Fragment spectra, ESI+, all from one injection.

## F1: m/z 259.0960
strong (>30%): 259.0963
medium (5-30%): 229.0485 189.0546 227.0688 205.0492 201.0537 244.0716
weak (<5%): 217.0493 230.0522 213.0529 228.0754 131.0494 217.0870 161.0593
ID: Likely formula C15H14O4 ([M+H]+, ion C15H15O4+). (p = 0.90). Retention 261 s.
Fragment ions: 161.0593 C10H9O2+; 189.0546 C11H9O3+; 201.0537 C12H9O3+; 205.0492 C11H9O4+; 213.0529 C13H9O3+; 217.0493 C12H9O4+; 227.0688 C14H11O3+; 229.0485 C13H9O4+; 244.0716 C14H12O4+•; 259.0963 precursor
Candidates for C15H14O4 [M+H]+, with the chance of each: 0.24 Xanthoxyletin, COc1c2c(cc3oc(=O)ccc13)OC(C)(C)C=C2; 0.07 5-Methoxyseselin, COc1cc2c(c3oc(=O)ccc13)C=CC(C)(C)O2; 0.69 something else

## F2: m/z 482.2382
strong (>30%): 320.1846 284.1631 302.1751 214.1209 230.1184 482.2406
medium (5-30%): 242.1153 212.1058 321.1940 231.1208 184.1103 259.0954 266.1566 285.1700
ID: Likely formula C24H35NO9 ([M+H]+, ion C24H36NO9+). (p = 0.90). Retention 169 s.
Fragment ions: 184.1103 C13H14N+; 212.1058 C14H14NO+; 214.1209 C14H16NO+; 242.1153 C15H16NO2+; 259.0954 C15H15O4+; 284.1631 C18H22NO2+; 285.1700 C18H23NO2+•; 320.1846 C18H26NO4+; 482.2406 precursor

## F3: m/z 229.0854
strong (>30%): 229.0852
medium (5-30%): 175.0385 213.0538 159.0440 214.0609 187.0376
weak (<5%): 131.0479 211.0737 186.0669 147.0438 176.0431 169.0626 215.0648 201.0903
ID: Likely formula C14H12O3 ([M+H]+, ion C14H13O3+). (p = 0.96). Retention 288 s.
Fragment ions: 131.0479 C9H7O+; 147.0438 C9H7O2+; 159.0440 C10H7O2+; 175.0385 C10H7O3+; 186.0669 C12H10O2+•; 187.0376 C11H7O3+; 201.0903 C13H13O2+; 211.0737 C14H11O2+; 213.0538 C13H9O3+; 214.0609 C13H10O3+•; 229.0852 precursor
Candidates for C14H12O3 [M+H]+, with the chance of each: 0.19 Seselin, CC1(C)C=Cc2c(ccc3ccc(=O)oc23)O1; 0.11 Xanthyletin, CC1(C)C=Cc2cc3ccc(=O)oc3cc2O1; 0.70 something else

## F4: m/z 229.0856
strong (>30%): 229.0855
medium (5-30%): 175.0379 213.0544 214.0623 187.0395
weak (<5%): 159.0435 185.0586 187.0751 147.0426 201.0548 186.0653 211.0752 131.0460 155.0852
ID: Likely formula C14H12O3 ([M+H]+, ion C14H13O3+). (p = 0.96). Retention 222 s.
Fragment ions: 147.0426 C9H7O2+; 155.0852 C12H11+; 159.0435 C10H7O2+; 175.0379 C10H7O3+; 185.0586 C12H9O2+; 187.0751 C12H11O2+; 211.0752 C14H11O2+; 213.0544 C13H9O3+; 214.0623 C13H10O3+•; 229.0855 precursor
Candidates for C14H12O3 [M+H]+, with the chance of each: 0.19 Seselin, CC1(C)C=Cc2c(ccc3ccc(=O)oc23)O1; 0.11 Xanthyletin, CC1(C)C=Cc2cc3ccc(=O)oc3cc2O1; 0.70 something else

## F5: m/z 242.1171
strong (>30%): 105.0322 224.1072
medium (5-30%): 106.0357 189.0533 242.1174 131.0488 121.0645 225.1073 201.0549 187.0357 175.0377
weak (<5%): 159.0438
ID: Composition C15H16NO2+; not identified further. (p = 1.00). Retention 197 s.
Fragment ions: 105.0322 C7H5O+; 121.0645 C8H9O+; 131.0488 C9H7O+; 159.0438 C10H7O2+; 242.1174 precursor

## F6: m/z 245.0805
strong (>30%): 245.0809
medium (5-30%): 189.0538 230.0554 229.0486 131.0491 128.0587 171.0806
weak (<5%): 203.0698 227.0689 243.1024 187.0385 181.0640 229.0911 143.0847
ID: Composition C14H13O4+; not identified further. (p = 0.99). Retention 245 s.
Fragment ions: 131.0491 C9H7O+; 143.0847 C11H11+; 181.0640 C13H9O+; 187.0385 C11H7O3+; 189.0538 C11H9O3+; 203.0698 C12H11O3+; 227.0689 C14H11O3+; 229.0486 C13H9O4+; 230.0554 C13H10O4+•; 245.0809 precursor
Candidates for C14H12O4 [M+H]+, with the chance of each: 0.06 3'-Hydroxyxanthyletin, CC1(C)Oc2cc3oc(=O)ccc3cc2C=C1O; 0.06 3-hydroxy-8,8-dimethylpyrano[2,3-f]chromen-2-one, CC1(C)C=Cc2c(ccc3cc(O)c(=O)oc23)O1; 0.05 3-Hydroxyxanthyletin, CC1(C)C=Cc2cc3cc(O)c(=O)oc3cc2O1; 0.83 something else

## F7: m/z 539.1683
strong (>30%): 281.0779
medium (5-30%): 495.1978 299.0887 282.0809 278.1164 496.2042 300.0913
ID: Composition C30H28NaO8+; not identified further. (p = 0.97). Retention 279 s.
Fragment ions: 281.0779 C15H14NaO4+

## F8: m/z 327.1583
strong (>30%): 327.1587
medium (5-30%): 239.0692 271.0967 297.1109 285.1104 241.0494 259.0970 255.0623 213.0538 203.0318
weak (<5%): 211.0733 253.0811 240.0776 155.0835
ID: Likely formula C20H22O4 ([M+H]+, ion C20H23O4+). (p = 0.97). Retention 180 s.
Fragment ions: 203.0318 C11H7O4+; 211.0733 C14H11O2+; 213.0538 C13H9O3+; 239.0692 C15H11O3+; 240.0776 C15H12O3+•; 285.1104 C17H17O4+; 297.1109 C18H17O4+; 327.1587 precursor
Candidates for C20H22O4 [M+H]+, with the chance of each: 0.29 Dentatin, C=CC(C)(C)c1c2c(c(OC)c3ccc(=O)oc13)C=CC(C)(C)O2; 0.17 C=CC(C)(C)c1c(OC)c2c(c3ccc(=O)oc13)OC(C)(C)C=C2; 0.54 something else

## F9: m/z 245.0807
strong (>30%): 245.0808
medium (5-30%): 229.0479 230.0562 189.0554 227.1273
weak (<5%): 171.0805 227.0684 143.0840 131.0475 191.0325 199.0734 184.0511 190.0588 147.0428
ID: Likely formula C14H12O4 ([M+H]+, ion C14H13O4+). (p = 0.95). Retention 243 s.
Fragment ions: 131.0475 C9H7O+; 143.0840 C11H11+; 147.0428 C9H7O2+; 171.0805 C12H11O+; 184.0511 C12H8O2+•; 191.0325 C10H7O4+; 199.0734 C13H11O2+; 227.0684 C14H11O3+; 229.0479 C13H9O4+; 230.0562 C13H10O4+•; 245.0808 precursor

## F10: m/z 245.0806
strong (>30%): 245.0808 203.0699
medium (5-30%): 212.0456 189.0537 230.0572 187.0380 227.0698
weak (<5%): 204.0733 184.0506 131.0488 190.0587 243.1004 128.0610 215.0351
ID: Likely formula C14H12O4 ([M+H]+, ion C14H13O4+). (p = 0.97). Retention 232 s.
Fragment ions: 131.0488 C9H7O+; 184.0506 C12H8O2+•; 187.0380 C11H7O3+; 189.0537 C11H9O3+; 203.0699 C12H11O3+; 212.0456 C13H8O3+•; 227.0698 C14H11O3+; 245.0808 precursor
Candidates for C14H12O4 [M+H]+, with the chance of each: 0.12 7-methoxy-8-[(E)-3-oxobut-1-enyl]chromen-2-one, COc1ccc2ccc(=O)oc2c1C=CC(C)=O; 0.07 Suberenone, COc1cc2oc(=O)ccc2cc1C=CC(C)=O; 0.81 something else

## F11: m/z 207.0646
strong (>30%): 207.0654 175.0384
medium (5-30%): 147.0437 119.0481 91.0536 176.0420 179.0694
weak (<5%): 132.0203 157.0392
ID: Composition C11H11O4+; not identified further. (p = 1.00). Retention 164 s.
Fragment ions: 91.0536 C7H7+; 119.0481 C8H7O+; 147.0437 C9H7O2+; 175.0384 C10H7O3+; 179.0694 C10H11O3+; 207.0654 precursor

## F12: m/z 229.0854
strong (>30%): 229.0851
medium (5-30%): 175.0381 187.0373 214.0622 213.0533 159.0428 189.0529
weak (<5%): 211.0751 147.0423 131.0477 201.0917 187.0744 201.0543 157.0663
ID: Likely formula C14H12O3 ([M+H]+, ion C14H13O3+). (p = 0.96). Retention 290 s.
Fragment ions: 131.0477 C9H7O+; 147.0423 C9H7O2+; 159.0428 C10H7O2+; 175.0381 C10H7O3+; 187.0373 C11H7O3+; 187.0744 C12H11O2+; 189.0529 C11H9O3+; 201.0543 C12H9O3+; 211.0751 C14H11O2+; 213.0533 C13H9O3+; 214.0622 C13H10O3+•; 229.0851 precursor
Candidates for C14H12O3 [M+H]+, with the chance of each: 0.19 Seselin, CC1(C)C=Cc2c(ccc3ccc(=O)oc23)O1; 0.11 Xanthyletin, CC1(C)C=Cc2cc3ccc(=O)oc3cc2O1; 0.70 something else

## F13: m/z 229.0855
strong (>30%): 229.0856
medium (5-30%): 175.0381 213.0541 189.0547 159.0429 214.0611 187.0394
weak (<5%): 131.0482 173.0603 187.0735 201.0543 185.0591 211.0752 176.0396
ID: Likely formula C14H12O3 ([M+H]+, ion C14H13O3+). (p = 0.96). Retention 291 s.
Fragment ions: 131.0482 C9H7O+; 159.0429 C10H7O2+; 175.0381 C10H7O3+; 185.0591 C12H9O2+; 187.0735 C12H11O2+; 201.0543 C12H9O3+; 213.0541 C13H9O3+; 214.0611 C13H10O3+•; 229.0856 precursor
Candidates for C14H12O3 [M+H]+, with the chance of each: 0.19 Seselin, CC1(C)C=Cc2c(ccc3ccc(=O)oc23)O1; 0.11 Xanthyletin, CC1(C)C=Cc2cc3ccc(=O)oc3cc2O1; 0.70 something else

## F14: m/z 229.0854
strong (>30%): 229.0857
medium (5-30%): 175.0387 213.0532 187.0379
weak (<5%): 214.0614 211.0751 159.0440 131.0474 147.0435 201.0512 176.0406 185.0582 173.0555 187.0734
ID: Likely formula C14H12O3 ([M+H]+, ion C14H13O3+). (p = 0.96). Retention 253 s.
Fragment ions: 147.0435 C9H7O2+; 159.0440 C10H7O2+; 175.0387 C10H7O3+; 185.0582 C12H9O2+; 187.0379 C11H7O3+; 187.0734 C12H11O2+; 211.0751 C14H11O2+; 213.0532 C13H9O3+; 214.0614 C13H10O3+•; 229.0857 precursor
Candidates for C14H12O3 [M+H]+, with the chance of each: 0.10 Seselin, CC1(C)C=Cc2c(ccc3ccc(=O)oc23)O1; 0.10 Xanthyletin, CC1(C)C=Cc2cc3ccc(=O)oc3cc2O1; 0.80 something else

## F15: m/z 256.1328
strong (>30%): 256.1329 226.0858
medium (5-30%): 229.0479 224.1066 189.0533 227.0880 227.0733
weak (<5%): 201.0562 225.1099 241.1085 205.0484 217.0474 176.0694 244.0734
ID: Composition C16H18NO2+; not identified further. (p = 0.93). Retention 255 s.
Fragment ions: 176.0694 C10H10NO2+; 224.1066 C15H14NO+; 226.0858 C14H12NO2+; 241.1085 C15H15NO2+•; 256.1329 precursor

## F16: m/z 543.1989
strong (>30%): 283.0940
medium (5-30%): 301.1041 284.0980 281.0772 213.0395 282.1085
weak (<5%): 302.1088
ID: Composition C30H32NaO8+; not identified further. (p = 0.94). Retention 235 s.
Fragment ions: 281.0772 C15H14NaO4+; 283.0940 C17H15O4+; 301.1041 C15H18NaO5+

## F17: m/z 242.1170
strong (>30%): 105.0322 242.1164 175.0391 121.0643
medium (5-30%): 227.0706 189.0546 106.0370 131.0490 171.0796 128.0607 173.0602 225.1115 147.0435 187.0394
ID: Composition C15H16NO2+; not identified further. (p = 1.00). Retention 196 s.
Fragment ions: 105.0322 C7H5O+; 121.0643 C8H9O+; 128.0607 C10H8+•; 131.0490 C9H7O+; 147.0435 C9H7O2+; 171.0796 C12H11O+; 242.1164 precursor

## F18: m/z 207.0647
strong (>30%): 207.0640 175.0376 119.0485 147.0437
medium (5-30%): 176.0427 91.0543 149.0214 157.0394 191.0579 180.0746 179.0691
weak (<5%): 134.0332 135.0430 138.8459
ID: Sinapic acid, COc1cc(C=CC(=O)O)cc(OC)c1O or a close isomer (C11H12O5, [M+H-H2O]+). (p = 0.95). Retention 195 s.
Fragment ions: 91.0543 C7H7+; 119.0485 C8H7O+; 135.0430 C8H7O2+; 147.0437 C9H7O2+; 175.0376 C10H7O3+; 179.0691 C10H11O3+; 207.0640 precursor
Candidates for C11H12O5 [M+H-H2O]+, with the chance of each: 0.40 Sinapic acid, COc1cc(C=CC(=O)O)cc(OC)c1O; 0.60 something else

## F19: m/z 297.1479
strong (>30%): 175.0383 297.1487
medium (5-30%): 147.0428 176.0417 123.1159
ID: Composition C19H21O3+; not identified further. (p = 1.00). Retention 288 s.
Fragment ions: 123.1159 C9H15+; 147.0428 C9H7O2+; 175.0383 C10H7O3+; 297.1487 precursor

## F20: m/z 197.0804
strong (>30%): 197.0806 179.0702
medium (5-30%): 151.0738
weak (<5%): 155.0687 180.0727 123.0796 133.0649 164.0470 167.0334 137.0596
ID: Composition C10H13O4+; not identified further. Class: Organooxygen compounds. (p = 1.00). Retention 291 s.
Fragment ions: 123.0796 C8H11O+; 133.0649 C9H9O+; 137.0596 C8H9O2+; 151.0738 C9H11O2+; 155.0687 C8H11O3+; 167.0334 C8H7O4+; 179.0702 C10H11O3+; 197.0806 precursor

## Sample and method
Organism: Citrus sinensis
Instrument: maXis 4G
Preparation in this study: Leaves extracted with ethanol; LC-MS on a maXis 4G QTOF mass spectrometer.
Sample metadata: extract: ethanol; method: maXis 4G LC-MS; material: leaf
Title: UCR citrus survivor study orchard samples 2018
